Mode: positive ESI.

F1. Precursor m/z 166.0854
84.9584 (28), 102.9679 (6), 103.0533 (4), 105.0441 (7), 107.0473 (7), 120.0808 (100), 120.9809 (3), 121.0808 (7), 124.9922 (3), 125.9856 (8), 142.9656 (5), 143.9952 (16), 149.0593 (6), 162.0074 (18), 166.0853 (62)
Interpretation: Phenylalanine, NC(Cc1ccccc1)C(=O)O; C9H11NO2, [M+H]+. No standard was run. Estimated probability 0.97. Retention time: 52 s.
Ranked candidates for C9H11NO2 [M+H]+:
  Phenylalanine, NC(Cc1ccccc1)C(=O)O: 0.97
  not listed: 0.03
Peak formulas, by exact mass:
  166.0853: C9H12NO2+ precursor
  149.0593: C9H9O2+ (NH3 lost)
  120.0808: C8H10N+ phenylalanine immonium

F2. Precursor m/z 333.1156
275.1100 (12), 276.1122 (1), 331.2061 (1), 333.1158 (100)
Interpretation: Composition C12H22NaO9+; not identified further. Estimated probability 0.92. Retention time: 146 s.
Peak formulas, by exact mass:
  333.1158: C12H22NaO9+ precursor
  275.1100: C10H20NaO7+ (C2H2O2 lost)

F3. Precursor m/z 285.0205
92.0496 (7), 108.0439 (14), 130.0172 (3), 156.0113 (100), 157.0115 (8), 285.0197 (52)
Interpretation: Neutral formula C10H9ClN4O2S ([M+H]+); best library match Sulfachloropyridazine, SMILES Nc1ccc(S(=O)(=O)Nc2ccc(Cl)nn2)cc1. Could also be Sulfaclozine (Nc1ccc(S(=O)(=O)Nc2cncc(Cl)n2)cc1). Retention time: 178 s.
Peak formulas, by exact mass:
  285.0197: C10H10ClN4O2S+ precursor
  156.0113: C6H6NO2S+ (C4H4ClN3 lost)
  130.0172: C4H5ClN3+ (C6H5NO2S lost)
  108.0439: C6H6NO+ (C4H4ClN3OS lost)
  92.0496: C6H6N+ (C4H4ClN3O2S lost)

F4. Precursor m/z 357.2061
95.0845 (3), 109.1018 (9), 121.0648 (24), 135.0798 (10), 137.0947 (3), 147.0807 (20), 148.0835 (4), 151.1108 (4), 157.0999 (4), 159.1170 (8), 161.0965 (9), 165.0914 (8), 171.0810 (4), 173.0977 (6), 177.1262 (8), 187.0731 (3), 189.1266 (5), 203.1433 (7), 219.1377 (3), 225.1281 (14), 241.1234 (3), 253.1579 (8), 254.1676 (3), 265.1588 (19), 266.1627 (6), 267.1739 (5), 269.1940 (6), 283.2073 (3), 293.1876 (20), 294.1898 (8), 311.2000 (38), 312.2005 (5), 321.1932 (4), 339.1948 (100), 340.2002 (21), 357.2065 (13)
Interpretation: Composition C22H29O4+; not identified further. Class: Steroids and steroid derivatives. Estimated probability 1.00. Retention time: 253 s.
Peak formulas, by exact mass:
  357.2065: C22H29O4+ precursor
  339.1948: C22H27O3+ (H2O lost)
  311.2000: C21H27O2+ (CH2O2 lost)
  267.1739: C19H23O+ (C3H6O3 lost)
  265.1588: C19H21O+ (C3H8O3 lost)
  253.1579: C18H21O+ (C4H8O3 lost)
  225.1281: C16H17O+ (C6H12O3 lost)
  203.1433: C14H19O+ (C8H10O3 lost)
  189.1266: C13H17O+ (C9H12O3 lost)
  165.0914: C10H13O2+ (C12H16O2 lost)
  161.0965: C11H13O+ (C11H16O3 lost)
  159.1170: C12H15+ (C10H14O4 lost)
  147.0807: C10H11O+
  135.0798: C9H11O+
  121.0648: C8H9O+
  109.1018: C8H13+

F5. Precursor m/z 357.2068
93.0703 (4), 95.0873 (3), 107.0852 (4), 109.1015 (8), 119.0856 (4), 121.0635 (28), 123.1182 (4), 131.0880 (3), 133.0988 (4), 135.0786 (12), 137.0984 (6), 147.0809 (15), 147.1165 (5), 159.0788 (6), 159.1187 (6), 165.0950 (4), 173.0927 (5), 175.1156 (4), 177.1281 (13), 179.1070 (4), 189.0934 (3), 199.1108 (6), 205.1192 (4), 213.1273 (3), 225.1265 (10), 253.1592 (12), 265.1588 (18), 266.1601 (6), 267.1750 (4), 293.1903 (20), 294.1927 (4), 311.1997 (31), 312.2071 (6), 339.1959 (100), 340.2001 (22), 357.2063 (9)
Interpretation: C22H29O4+; most likely C22H28O4 as [M+H]+. No structure assigned. Class: Steroids and steroid derivatives. Estimated probability 0.97. Retention time: 254 s.
Ranked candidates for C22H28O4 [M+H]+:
  CC(C(=O)O)C1CCC2C3CCC4=CC(=O)C=CC4(C)C3C(=O)CC12C: 0.08
  CC1CC2C3CCC4=CC(=O)C=CC4(C)C3CCC2(C)C1C(=O)C(=O)O: 0.05
  CC(C(=O)O)C1CCC2C3CCC4=CC(=O)C=CC4(C)C3CC(=O)C12C (in silico): 0.05
  CC1CC2C3CCC4=CC(=O)C=CC4(C)C34OC4CC2(C)C1C(=O)CO: 0.04
  not listed: 0.78
Peak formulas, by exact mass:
  357.2063: C22H29O4+ precursor
  339.1959: C22H27O3+ (H2O lost)
  311.1997: C21H27O2+ (CH2O2 lost)
  293.1903: C21H25O+ (CH2O2 + H2O lost)
  265.1588: C19H21O+ (C3H8O3 lost)
  253.1592: C18H21O+ (C4H8O3 lost)
  225.1265: C16H17O+ (C6H12O3 lost)
  199.1108: C14H15O+ (C8H14O3 lost)
  179.1070: C11H15O2+ (C11H14O2 lost)
  177.1281: C12H17O+ (C10H12O3 lost)
  147.1165: C11H15+
  147.0809: C10H11O+
  109.1015: C8H13+

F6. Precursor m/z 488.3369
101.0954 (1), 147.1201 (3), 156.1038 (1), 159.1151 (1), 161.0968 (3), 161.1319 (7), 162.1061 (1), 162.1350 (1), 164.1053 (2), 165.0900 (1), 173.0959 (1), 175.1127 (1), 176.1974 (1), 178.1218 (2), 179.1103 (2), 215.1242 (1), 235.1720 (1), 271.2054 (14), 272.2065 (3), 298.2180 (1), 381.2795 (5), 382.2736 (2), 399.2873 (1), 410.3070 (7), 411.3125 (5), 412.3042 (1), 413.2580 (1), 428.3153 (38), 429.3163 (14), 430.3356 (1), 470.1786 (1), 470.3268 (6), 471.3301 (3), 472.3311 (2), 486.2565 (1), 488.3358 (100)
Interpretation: C29H46NO5+; most likely C29H45NO5 as [M+H]+. No structure assigned. Class: Steroids and steroid derivatives. Estimated probability 0.92. Retention time: 271 s.
Peak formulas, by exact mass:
  488.3358: C29H46NO5+ precursor
  470.3268: C29H44NO4+ (H2O lost)
  428.3153: C27H42NO3+ (C2H4O2 lost)
  411.3125: C27H41NO2+•
  382.2736: C25H36NO2+ (C4H10O3 lost)
  381.2795: C26H37O2+ (C3H9NO3 lost)
  271.2054: C19H27O+
  178.1218: C11H16NO+
  161.1319: C12H17+
  161.0968: C11H13O+

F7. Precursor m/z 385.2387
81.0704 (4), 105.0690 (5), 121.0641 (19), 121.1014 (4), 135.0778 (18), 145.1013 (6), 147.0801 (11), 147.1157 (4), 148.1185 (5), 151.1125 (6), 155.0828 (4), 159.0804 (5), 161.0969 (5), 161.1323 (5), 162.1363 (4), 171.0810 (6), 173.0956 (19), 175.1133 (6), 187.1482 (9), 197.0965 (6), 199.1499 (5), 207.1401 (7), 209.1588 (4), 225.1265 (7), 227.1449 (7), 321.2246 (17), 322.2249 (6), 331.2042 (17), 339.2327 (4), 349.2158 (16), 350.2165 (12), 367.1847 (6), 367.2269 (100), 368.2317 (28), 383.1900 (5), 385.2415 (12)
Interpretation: C24H33O4+; most likely C24H32O4 as [M+H]+. No structure assigned. Estimated probability 0.92. Retention time: 280 s.
Ranked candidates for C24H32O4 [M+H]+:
  CC(CCC(=O)O)C1CCC2C3CCC4=CC(=O)C=CC4(C)C3CC(=O)C12C: 0.29
  CC12C=CC(=O)C=C1CCC1C2CCC2(C)C1C1CCC1C2(O)CCC(=O)O: 0.07
  not listed: 0.64
Peak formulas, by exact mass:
  385.2415: C24H33O4+ precursor
  367.2269: C24H31O3+ (H2O lost)
  349.2158: C24H29O2+ (2 H2O lost)
  339.2327: C23H31O2+ (CH2O2 lost)
  225.1265: C16H17O+ (C8H16O3 lost)
  197.0965: C14H13O+ (C10H20O3 lost)
  187.1482: C14H19+ (C10H14O4 lost)
  173.0956: C12H13O+
  171.0810: C12H11O+
  161.1323: C12H17+
  161.0969: C11H13O+
  159.0804: C11H11O+
  151.1125: C10H15O+
  147.0801: C10H11O+
  145.1013: C11H13+
  121.0641: C8H9O+
  105.0690: C8H9+

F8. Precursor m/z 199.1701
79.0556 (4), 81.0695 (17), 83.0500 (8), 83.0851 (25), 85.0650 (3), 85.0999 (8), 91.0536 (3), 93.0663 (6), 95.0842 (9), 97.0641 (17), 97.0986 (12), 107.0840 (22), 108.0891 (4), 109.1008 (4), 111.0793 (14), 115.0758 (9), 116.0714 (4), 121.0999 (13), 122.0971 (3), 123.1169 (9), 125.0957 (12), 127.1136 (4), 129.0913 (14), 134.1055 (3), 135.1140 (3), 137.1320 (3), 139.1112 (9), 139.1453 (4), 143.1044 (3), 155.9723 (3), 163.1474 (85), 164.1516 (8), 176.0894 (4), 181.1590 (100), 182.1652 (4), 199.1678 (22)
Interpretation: Composition C12H23O2+; not identified further. Class: Lactones. May be an in-source fragment. Estimated probability 1.00. Retention time: 298 s.
Peak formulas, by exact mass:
  199.1678: C12H23O2+ precursor
  181.1590: C12H21O+ (H2O lost)
  163.1474: C12H19+ (2 H2O lost)
  139.1112: C9H15O+ (C3H8O lost)
  129.0913: C7H13O2+ (C5H10 lost)
  125.0957: C8H13O+ (C4H10O lost)
  123.1169: C9H15+ (C3H8O2 lost)
  115.0758: C6H11O2+ (C6H12 lost)
  109.1008: C8H13+ (C4H10O2 lost)
  97.0641: C6H9O+ (C6H14O lost)
  83.0851: C6H11+ (C6H12O2 lost)
  83.0500: C5H7O+ (C7H16O lost)
  81.0695: C6H9+ (C6H14O2 lost)

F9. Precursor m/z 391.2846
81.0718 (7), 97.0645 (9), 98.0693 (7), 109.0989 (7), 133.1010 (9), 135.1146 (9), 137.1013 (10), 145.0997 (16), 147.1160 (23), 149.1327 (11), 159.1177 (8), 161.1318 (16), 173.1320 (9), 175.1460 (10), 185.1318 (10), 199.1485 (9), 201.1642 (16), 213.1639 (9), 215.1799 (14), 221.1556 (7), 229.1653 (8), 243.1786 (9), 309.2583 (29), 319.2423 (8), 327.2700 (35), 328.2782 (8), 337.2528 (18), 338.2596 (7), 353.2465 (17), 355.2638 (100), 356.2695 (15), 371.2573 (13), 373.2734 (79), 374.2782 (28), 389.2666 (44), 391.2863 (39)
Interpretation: Composition C24H39O4+; not identified further. Class: Steroids and steroid derivatives. Estimated probability 1.00. Retention time: 299 s.
Peak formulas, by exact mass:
  391.2863: C24H39O4+ precursor
  373.2734: C24H37O3+ (H2O lost)
  355.2638: C24H35O2+ (2 H2O lost)
  337.2528: C24H33O+ (3 H2O lost)
  319.2423: C24H31+ (H8O4 lost)
  309.2583: C23H33+ (CH6O4 lost)
  215.1799: C16H23+ (C8H16O4 lost)
  213.1639: C16H21+ (C8H18O4 lost)
  201.1642: C15H21+ (C9H18O4 lost)
  199.1485: C15H19+ (C9H20O4 lost)
  185.1318: C14H17+
  173.1320: C13H17+
  161.1318: C12H17+
  159.1177: C12H15+
  149.1327: C11H17+
  147.1160: C11H15+
  97.0645: C6H9O+

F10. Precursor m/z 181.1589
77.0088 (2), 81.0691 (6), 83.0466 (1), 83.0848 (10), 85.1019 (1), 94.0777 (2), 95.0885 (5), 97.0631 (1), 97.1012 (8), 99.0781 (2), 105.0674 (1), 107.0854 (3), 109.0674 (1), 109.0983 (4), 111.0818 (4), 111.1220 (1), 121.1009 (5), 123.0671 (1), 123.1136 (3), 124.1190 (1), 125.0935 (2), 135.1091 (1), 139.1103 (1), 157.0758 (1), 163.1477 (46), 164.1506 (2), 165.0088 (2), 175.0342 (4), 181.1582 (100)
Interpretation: Composition C12H21O+; not identified further. May be an in-source fragment. Estimated probability 1.00. Retention time: 299 s.
Peak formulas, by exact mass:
  181.1582: C12H21O+ precursor
  163.1477: C12H19+ (H2O lost)
  121.1009: C9H13+ (C3H8O lost)
  107.0854: C8H11+ (C4H10O lost)
  97.1012: C7H13+ (C5H8O lost)
  83.0848: C6H11+ (C6H10O lost)
  81.0691: C6H9+ (C6H12O lost)

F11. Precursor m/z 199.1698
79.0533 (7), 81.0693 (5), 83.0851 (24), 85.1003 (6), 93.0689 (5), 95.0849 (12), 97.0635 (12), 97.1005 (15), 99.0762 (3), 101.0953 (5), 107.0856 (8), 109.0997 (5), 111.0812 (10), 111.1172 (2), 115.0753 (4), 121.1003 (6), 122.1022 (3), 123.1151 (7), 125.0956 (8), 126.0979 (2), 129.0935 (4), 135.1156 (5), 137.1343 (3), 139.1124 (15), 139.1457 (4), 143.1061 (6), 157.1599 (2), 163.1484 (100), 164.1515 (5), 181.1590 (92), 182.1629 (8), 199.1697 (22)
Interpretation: Composition C12H23O2+; not identified further. Class: Lactones. May be an in-source fragment. Estimated probability 1.00. Retention time: 299 s.
Peak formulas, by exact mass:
  199.1697: C12H23O2+ precursor
  181.1590: C12H21O+ (H2O lost)
  163.1484: C12H19+ (2 H2O lost)
  143.1061: C8H15O2+ (C4H8 lost)
  139.1124: C9H15O+ (C3H8O lost)
  125.0956: C8H13O+ (C4H10O lost)
  121.1003: C9H13+ (C3H10O2 lost)
  115.0753: C6H11O2+ (C6H12 lost)
  111.0812: C7H11O+ (C5H12O lost)
  107.0856: C8H11+ (C4H12O2 lost)
  101.0953: C6H13O+ (C6H10O lost)
  97.1005: C7H13+ (C5H10O2 lost)
  95.0849: C7H11+ (C5H12O2 lost)
  93.0689: C7H9+ (C5H14O2 lost)
  85.1003: C6H13+ (C6H10O2 lost)
  83.0851: C6H11+ (C6H12O2 lost)
  81.0693: C6H9+ (C6H14O2 lost)
  79.0533: C6H7+ (C6H16O2 lost)

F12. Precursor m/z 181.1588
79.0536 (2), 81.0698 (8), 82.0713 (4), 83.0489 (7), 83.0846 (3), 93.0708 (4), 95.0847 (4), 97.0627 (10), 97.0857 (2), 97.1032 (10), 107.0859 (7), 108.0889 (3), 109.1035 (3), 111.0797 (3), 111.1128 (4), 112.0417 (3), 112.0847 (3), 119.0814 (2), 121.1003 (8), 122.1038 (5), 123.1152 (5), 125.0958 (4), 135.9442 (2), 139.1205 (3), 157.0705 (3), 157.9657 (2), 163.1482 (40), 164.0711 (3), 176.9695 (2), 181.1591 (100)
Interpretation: Composition C12H21O+; not identified further. May be an in-source fragment. Estimated probability 1.00. Retention time: 300 s.
Peak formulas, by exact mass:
  181.1591: C12H21O+ precursor
  163.1482: C12H19+ (H2O lost)
  125.0958: C8H13O+ (C4H8 lost)
  121.1003: C9H13+ (C3H8O lost)
  111.0797: C7H11O+ (C5H10 lost)
  107.0859: C8H11+ (C4H10O lost)
  95.0847: C7H11+ (C5H10O lost)
  93.0708: C7H9+ (C5H12O lost)
  83.0846: C6H11+ (C6H10O lost)
  83.0489: C5H7O+ (C7H14 lost)
  81.0698: C6H9+ (C6H12O lost)
  79.0536: C6H7+ (C6H14O lost)

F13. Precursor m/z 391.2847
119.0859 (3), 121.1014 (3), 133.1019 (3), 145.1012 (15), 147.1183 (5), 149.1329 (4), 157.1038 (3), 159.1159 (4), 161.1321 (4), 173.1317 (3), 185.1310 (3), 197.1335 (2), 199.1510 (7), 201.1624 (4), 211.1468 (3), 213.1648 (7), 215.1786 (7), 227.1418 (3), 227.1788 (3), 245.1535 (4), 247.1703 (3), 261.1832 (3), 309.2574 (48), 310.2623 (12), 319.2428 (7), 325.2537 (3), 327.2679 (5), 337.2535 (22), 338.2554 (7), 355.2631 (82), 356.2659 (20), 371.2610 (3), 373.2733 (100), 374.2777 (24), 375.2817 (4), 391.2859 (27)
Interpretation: Formula C24H38O4, ion [M+H]+. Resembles 12-Ketolithocholic acid (CC(CCC(=O)O)C1CCC2C3CCC4CC(O)CCC4(C)C3CC(=O)C12C) but not peak for peak; possibly an isomer. (Lipids and lipid-like molecules > Steroids and steroid derivatives). Retention time: 308 s.
Peak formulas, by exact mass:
  391.2859: C24H39O4+ precursor
  373.2733: C24H37O3+ (H2O lost)
  355.2631: C24H35O2+ (2 H2O lost)
  337.2535: C24H33O+ (3 H2O lost)
  327.2679: C23H35O+ (CH2O2 + H2O lost)
  319.2428: C24H31+ (H8O4 lost)
  309.2574: C23H33+ (CH6O4 lost)
  245.1535: C16H21O2+ (C8H18O2 lost)
  227.1788: C17H23+ (C7H16O4 lost)
  215.1786: C16H23+ (C8H16O4 lost)
  161.1321: C12H17+
  149.1329: C11H17+
  145.1012: C11H13+

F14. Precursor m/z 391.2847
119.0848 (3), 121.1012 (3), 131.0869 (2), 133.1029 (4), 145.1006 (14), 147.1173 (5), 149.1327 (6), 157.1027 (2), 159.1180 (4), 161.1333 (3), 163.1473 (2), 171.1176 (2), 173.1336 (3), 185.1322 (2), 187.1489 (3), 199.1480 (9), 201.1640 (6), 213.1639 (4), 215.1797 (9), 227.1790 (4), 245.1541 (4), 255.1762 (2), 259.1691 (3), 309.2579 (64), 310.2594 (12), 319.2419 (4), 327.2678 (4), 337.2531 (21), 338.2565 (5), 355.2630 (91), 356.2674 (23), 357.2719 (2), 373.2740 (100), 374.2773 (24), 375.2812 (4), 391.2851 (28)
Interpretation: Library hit: 12-Ketolithocholic acid; C24H38O4; [M+H]+; C1CC(O)CC2CCC3C(CC(=O)C4(C)C(C(C)CCC(=O)O)CCC34)C12C. Retention time: 309 s.
Peak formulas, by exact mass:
  391.2851: C24H39O4+ precursor
  373.2740: C24H37O3+ (H2O lost)
  355.2630: C24H35O2+ (2 H2O lost)
  337.2531: C24H33O+ (3 H2O lost)
  327.2678: C23H35O+ (CH2O2 + H2O lost)
  319.2419: C24H31+ (H8O4 lost)
  309.2579: C23H33+ (CH6O4 lost)
  259.1691: C17H23O2+ (C7H16O2 lost)
  245.1541: C16H21O2+ (C8H18O2 lost)
  227.1790: C17H23+ (C7H16O4 lost)
  215.1797: C16H23+ (C8H16O4 lost)
  213.1639: C16H21+ (C8H18O4 lost)
  201.1640: C15H21+ (C9H18O4 lost)
  199.1480: C15H19+ (C9H20O4 lost)
  163.1473: C12H19+
  161.1333: C12H17+
  149.1327: C11H17+
  145.1006: C11H13+

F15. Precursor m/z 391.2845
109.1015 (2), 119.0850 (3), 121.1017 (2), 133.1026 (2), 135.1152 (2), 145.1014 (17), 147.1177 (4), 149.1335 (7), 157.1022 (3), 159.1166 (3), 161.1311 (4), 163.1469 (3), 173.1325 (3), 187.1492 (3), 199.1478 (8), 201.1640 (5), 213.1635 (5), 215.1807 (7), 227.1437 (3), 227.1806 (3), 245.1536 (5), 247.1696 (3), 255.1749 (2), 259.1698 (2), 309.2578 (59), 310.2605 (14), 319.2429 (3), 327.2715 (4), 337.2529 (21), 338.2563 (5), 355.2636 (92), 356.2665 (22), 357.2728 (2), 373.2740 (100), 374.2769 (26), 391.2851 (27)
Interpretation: [M+H]+ of 12-Ketolithocholic acid (C24H38O4); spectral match. CC(CCC(=O)O)C1CCC2C3CCC4CC(O)CCC4(C)C3CC(=O)C12C. (Lipids and lipid-like molecules / Steroids and steroid derivatives). Retention time: 311 s.
Peak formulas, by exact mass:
  391.2851: C24H39O4+ precursor
  373.2740: C24H37O3+ (H2O lost)
  355.2636: C24H35O2+ (2 H2O lost)
  337.2529: C24H33O+ (3 H2O lost)
  319.2429: C24H31+ (H8O4 lost)
  309.2578: C23H33+ (CH6O4 lost)
  259.1698: C17H23O2+ (C7H16O2 lost)
  247.1696: C16H23O2+ (C8H16O2 lost)
  245.1536: C16H21O2+ (C8H18O2 lost)
  213.1635: C16H21+ (C8H18O4 lost)
  201.1640: C15H21+ (C9H18O4 lost)
  199.1478: C15H19+ (C9H20O4 lost)
  145.1014: C11H13+

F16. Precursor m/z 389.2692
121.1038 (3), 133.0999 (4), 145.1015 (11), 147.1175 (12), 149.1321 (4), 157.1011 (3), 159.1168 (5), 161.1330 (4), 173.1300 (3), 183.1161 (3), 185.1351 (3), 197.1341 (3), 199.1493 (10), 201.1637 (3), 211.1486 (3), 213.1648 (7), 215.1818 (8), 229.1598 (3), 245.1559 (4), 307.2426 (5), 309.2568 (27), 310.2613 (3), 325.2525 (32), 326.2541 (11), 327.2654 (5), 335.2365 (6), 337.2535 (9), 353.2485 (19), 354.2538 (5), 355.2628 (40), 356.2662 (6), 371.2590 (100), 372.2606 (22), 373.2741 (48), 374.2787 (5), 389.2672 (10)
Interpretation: Composition C24H37O4+; not identified further. Class: Steroids and steroid derivatives. Estimated probability 1.00. Retention time: 313 s.
Peak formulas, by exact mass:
  389.2672: C24H37O4+ precursor
  371.2590: C24H35O3+ (H2O lost)
  353.2485: C24H33O2+ (2 H2O lost)
  335.2365: C24H31O+ (3 H2O lost)
  325.2525: C23H33O+ (CH2O2 + H2O lost)
  309.2568: C23H33+ (CH4O4 lost)
  307.2426: C23H31+ (CH6O4 lost)
  159.1168: C12H15+
  147.1175: C11H15+
  145.1015: C11H13+

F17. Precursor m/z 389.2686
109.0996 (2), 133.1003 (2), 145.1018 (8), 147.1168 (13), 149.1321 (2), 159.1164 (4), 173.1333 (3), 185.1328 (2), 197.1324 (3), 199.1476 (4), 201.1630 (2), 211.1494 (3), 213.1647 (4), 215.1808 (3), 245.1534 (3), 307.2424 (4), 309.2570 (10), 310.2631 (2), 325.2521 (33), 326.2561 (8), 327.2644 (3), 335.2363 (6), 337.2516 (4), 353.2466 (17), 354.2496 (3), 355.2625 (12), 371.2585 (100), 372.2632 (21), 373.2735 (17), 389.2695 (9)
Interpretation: Composition C24H37O4+; not identified further. Class: Steroids and steroid derivatives. Estimated probability 1.00. Retention time: 313 s.
Peak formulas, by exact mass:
  389.2695: C24H37O4+ precursor
  371.2585: C24H35O3+ (H2O lost)
  353.2466: C24H33O2+ (2 H2O lost)
  335.2363: C24H31O+ (3 H2O lost)
  325.2521: C23H33O+ (CH2O2 + H2O lost)
  309.2570: C23H33+ (CH4O4 lost)
  199.1476: C15H19+ (C9H18O4 lost)
  147.1168: C11H15+
  145.1018: C11H13+

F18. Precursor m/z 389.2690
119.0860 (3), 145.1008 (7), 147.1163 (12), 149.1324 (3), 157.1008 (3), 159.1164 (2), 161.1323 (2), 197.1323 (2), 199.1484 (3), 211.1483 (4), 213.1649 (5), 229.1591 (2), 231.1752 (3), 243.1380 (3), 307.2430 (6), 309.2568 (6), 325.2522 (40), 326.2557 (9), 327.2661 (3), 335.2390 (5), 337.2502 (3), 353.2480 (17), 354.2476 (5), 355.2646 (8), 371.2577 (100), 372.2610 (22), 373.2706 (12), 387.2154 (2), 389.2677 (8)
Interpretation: Composition C24H37O4+; not identified further. Class: Steroids and steroid derivatives. Estimated probability 1.00. Retention time: 314 s.
Peak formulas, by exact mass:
  389.2677: C24H37O4+ precursor
  371.2577: C24H35O3+ (H2O lost)
  353.2480: C24H33O2+ (2 H2O lost)
  325.2522: C23H33O+ (CH2O2 + H2O lost)
  309.2568: C23H33+ (CH4O4 lost)
  147.1163: C11H15+
  145.1008: C11H13+

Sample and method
Species: Homo sapiens
Acquired on: maXis
Study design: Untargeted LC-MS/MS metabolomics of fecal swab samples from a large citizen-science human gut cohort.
Material: feces
Extract: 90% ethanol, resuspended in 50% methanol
Dataset: AmericanGut3K dataset
Repository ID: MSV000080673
